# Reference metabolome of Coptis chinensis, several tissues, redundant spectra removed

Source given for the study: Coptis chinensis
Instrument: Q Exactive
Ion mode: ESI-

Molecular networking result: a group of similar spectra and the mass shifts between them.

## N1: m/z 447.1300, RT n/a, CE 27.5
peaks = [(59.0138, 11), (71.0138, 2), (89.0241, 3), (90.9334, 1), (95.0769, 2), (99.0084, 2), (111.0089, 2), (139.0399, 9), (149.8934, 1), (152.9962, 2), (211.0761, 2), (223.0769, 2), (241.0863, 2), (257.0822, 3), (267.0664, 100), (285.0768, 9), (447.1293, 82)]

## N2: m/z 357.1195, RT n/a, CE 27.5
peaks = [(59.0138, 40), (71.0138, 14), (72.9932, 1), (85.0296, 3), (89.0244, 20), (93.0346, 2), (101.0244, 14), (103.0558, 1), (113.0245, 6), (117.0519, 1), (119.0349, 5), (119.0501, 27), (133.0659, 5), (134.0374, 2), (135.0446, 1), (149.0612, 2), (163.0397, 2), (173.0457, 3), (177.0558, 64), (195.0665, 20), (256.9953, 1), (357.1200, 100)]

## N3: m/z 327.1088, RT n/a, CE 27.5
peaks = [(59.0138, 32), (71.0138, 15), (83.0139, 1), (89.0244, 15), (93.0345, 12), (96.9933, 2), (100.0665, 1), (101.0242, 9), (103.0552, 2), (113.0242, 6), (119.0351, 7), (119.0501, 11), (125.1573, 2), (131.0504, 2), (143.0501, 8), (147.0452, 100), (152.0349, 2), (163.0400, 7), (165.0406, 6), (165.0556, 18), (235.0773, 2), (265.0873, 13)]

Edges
N2 vs N3: delta m/z 30.0107, +CH2O
N1 vs N3: delta m/z 120.0212, +C7H4O2

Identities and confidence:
N3: Fragments: 147.0452 C9H7O2-, 119.0501 C8H7O-, 93.0345 C6H5O-, 89.0244 C3H5O3-, 71.0138 C3H3O2-, 59.0138 C2H3O2-. Tentative: 1-(4-hydroxyphenyl)-3-[(2R,3R,4S,5S,6R)-3,4,5-trihydroxy-6-(hydroxymethyl)oxan-2-yl]oxypropan-1-one (C15H20O8, [M-H]-), c1cc(C(=O)CCOC2OC(CO)C(O)C(O)C2O)ccc1O, or a close isomer.
N2: Fragment formulas: 177.0558 C10H9O3-, 89.0244 C3H5O3-, 59.0138 C2H3O2-. Level 3: related to the [M-H]- ion of Hydroxytyrosol 1-O-glucoside, OCC1OC(OCCc2ccc(O)c(O)c2)C(O)C(O)C1O, with +C2H2O (+42.0106 Da). (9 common, 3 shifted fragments) Ion C16H21O9-, neutral C16H22O9. Reads as an acetyl group added. The link is tentative.
N1: Likely formula C22H24O10 ([M-H]-, ion C22H23O10-). Confidence 0.99.
